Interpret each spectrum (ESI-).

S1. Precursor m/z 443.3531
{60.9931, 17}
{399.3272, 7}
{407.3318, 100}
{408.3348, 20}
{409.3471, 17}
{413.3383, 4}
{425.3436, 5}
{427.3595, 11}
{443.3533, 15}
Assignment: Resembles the [M-H]- spectrum of Hederagenin (CC1(C)CCC2(C(=O)O)CCC3(C)C(=CCC4C5(C)CCC(O)C(C)(CO)C5CCC43C)C2C1, m/z 471.3480); the precursor differs by -CO. That gives C29H48O3 ([M-H]-). The scaffold is a hypothesis. Energy setting: 27.5.
Fragment ions: m/z 60.9931 CHO3-; m/z 407.3318 C29H43O- loss of 2 H2O; m/z 425.3436 C29H45O2- loss of H2O; m/z 443.3533 precursor

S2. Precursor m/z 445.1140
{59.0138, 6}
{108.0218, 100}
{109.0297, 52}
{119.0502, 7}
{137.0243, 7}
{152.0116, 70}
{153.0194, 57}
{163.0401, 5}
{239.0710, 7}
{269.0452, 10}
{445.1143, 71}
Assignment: Ion C22H21O10-, likely [M-H]- of C22H22O10; structure open. Energy setting: 27.5.
Fragment ions: m/z 59.0138 C2H3O2-; m/z 108.0218 C6H4O2-•; m/z 109.0297 C6H5O2-; m/z 119.0502 C8H7O-; m/z 137.0243 C7H5O3-; m/z 152.0116 C7H4O4-•; m/z 153.0194 C7H5O4-; m/z 163.0401 C9H7O3-; m/z 239.0710 C15H11O3-; m/z 269.0452 C15H9O5- loss of C7H12O5; m/z 445.1143 precursor

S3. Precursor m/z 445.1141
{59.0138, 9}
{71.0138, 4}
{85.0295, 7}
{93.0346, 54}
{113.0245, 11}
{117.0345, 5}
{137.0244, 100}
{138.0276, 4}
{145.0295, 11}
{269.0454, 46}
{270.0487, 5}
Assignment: Ion C22H21O10-, likely [M-H]- of C22H22O10; structure open. Energy setting: 27.5.
Fragment ions: m/z 59.0138 C2H3O2-; m/z 71.0138 C3H3O2-; m/z 85.0295 C4H5O2-; m/z 93.0346 C6H5O-; m/z 113.0245 C5H5O3-; m/z 117.0345 C8H5O-; m/z 137.0244 C7H5O3-; m/z 145.0295 C9H5O2-; m/z 269.0454 C15H9O5- loss of C7H12O5

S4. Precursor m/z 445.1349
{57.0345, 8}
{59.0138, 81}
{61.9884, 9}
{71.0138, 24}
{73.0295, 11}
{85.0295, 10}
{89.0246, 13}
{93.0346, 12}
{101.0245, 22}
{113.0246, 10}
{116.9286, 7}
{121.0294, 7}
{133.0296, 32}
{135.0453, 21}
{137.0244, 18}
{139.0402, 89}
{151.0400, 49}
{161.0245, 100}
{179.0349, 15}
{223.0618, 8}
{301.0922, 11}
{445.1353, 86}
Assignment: Ion C19H25O12-, likely [M-H]- of C19H26O12; structure open. Energy setting: 27.5.
Fragment ions: m/z 57.0345 C3H5O-; m/z 59.0138 C2H3O2-; m/z 71.0138 C3H3O2-; m/z 73.0295 C3H5O2-; m/z 85.0295 C4H5O2-; m/z 89.0246 C3H5O3-; m/z 93.0346 C6H5O-; m/z 101.0245 C4H5O3-; m/z 113.0246 C5H5O3-; m/z 121.0294 C7H5O2-; m/z 133.0296 C8H5O2-; m/z 135.0453 C8H7O2-; m/z 137.0244 C7H5O3-; m/z 139.0402 C7H7O3-; m/z 151.0400 C8H7O3-; m/z 161.0245 C9H5O3-; m/z 179.0349 C9H7O4-; m/z 223.0618 C11H11O5-; m/z 445.1353 precursor

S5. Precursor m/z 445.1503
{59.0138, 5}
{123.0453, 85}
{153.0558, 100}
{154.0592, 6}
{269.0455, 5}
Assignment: Ion C23H25O9-, likely [M-H]- of C23H26O9; structure open. Energy setting: 27.5.
Fragment ions: m/z 59.0138 C2H3O2-; m/z 123.0453 C7H7O2-; m/z 153.0558 C8H9O3-; m/z 269.0455 C15H9O5- loss of C8H16O4

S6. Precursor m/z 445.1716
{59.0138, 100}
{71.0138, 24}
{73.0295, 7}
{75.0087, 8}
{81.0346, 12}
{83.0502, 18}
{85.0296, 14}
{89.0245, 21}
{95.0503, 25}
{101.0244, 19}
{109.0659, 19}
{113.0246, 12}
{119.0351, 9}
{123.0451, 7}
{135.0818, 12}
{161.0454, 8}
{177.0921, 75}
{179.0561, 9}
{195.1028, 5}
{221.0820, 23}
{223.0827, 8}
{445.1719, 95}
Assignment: Ion C20H29O11-, likely [M-H]- of C20H30O11; structure open. Energy setting: 27.5.
Fragment ions: m/z 59.0138 C2H3O2-; m/z 71.0138 C3H3O2-; m/z 73.0295 C3H5O2-; m/z 75.0087 C2H3O3-; m/z 81.0346 C5H5O-; m/z 83.0502 C5H7O-; m/z 85.0296 C4H5O2-; m/z 89.0245 C3H5O3-; m/z 95.0503 C6H7O-; m/z 101.0244 C4H5O3-; m/z 109.0659 C7H9O-; m/z 113.0246 C5H5O3-; m/z 119.0351 C4H7O4-; m/z 123.0451 C7H7O2-; m/z 135.0818 C9H11O-; m/z 161.0454 C6H9O5-; m/z 177.0921 C11H13O2-; m/z 179.0561 C6H11O6-; m/z 195.1028 C11H15O3-; m/z 221.0820 C12H13O4-; m/z 223.0827 C8H15O7-; m/z 445.1719 precursor

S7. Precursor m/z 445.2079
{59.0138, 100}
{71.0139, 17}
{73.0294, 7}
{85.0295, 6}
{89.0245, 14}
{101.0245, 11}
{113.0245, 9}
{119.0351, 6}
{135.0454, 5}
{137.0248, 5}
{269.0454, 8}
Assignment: Composition C21H33O10-; not identified further. Class: Prenol lipids. Energy setting: 27.5.
Candidates, with the chance of each: CC(C=CC1(O)C(C)(C)CC(OC2OC(CO)C(O)C(O)C2O)CC1(C)O)=CC(=O)O as [M-H]- (5%); CC(=O)C=CC=C1C(C)(C)CC(OC2OC(CO)C(O)C(O)C2O)CC1(C)O as [M+HCOO]- (4%); CC(=CCC(COC1OC(CO)C(O)C(O)C1O)C(C)C(=O)O)CC1CC(C)C(=O)O1 as [M-H]- (3%); other (88%)
Fragment ions: m/z 59.0138 C2H3O2-; m/z 71.0139 C3H3O2-; m/z 73.0294 C3H5O2-; m/z 85.0295 C4H5O2-; m/z 89.0245 C3H5O3-; m/z 101.0245 C4H5O3-; m/z 113.0245 C5H5O3-; m/z 119.0351 C4H7O4-; m/z 135.0454 C8H7O2-; m/z 137.0248 C7H5O3-

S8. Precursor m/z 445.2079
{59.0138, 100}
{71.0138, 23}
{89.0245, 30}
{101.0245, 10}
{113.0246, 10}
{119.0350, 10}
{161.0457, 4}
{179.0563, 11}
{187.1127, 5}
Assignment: Ion C21H33O10-, likely [M-H]- of C21H34O10; structure open. Class: Prenol lipids. Energy setting: 27.5.
Candidates, with the chance of each: CC(C=CC1(O)C(C)(C)CC(OC2OC(CO)C(O)C(O)C2O)CC1(C)O)=CC(=O)O as [M-H]- (5%); CC(=O)C=CC=C1C(C)(C)CC(OC2OC(CO)C(O)C(O)C2O)CC1(C)O as [M+HCOO]- (4%); CC(=CCC(COC1OC(CO)C(O)C(O)C1O)C(C)C(=O)O)CC1CC(C)C(=O)O1 as [M-H]- (3%); other (88%)
Fragment ions: m/z 59.0138 C2H3O2-; m/z 71.0138 C3H3O2-; m/z 89.0245 C3H5O3-; m/z 101.0245 C4H5O3-; m/z 113.0246 C5H5O3-; m/z 119.0350 C4H7O4-; m/z 161.0457 C6H9O5-; m/z 179.0563 C6H11O6-; m/z 187.1127 C13H15O-

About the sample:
Species named by the depositors: Perilla frutescens
Acquired on: Q Exactive
Data set: Reference metabolome of Perilla frutescens, several tissues, redundant spectra removed
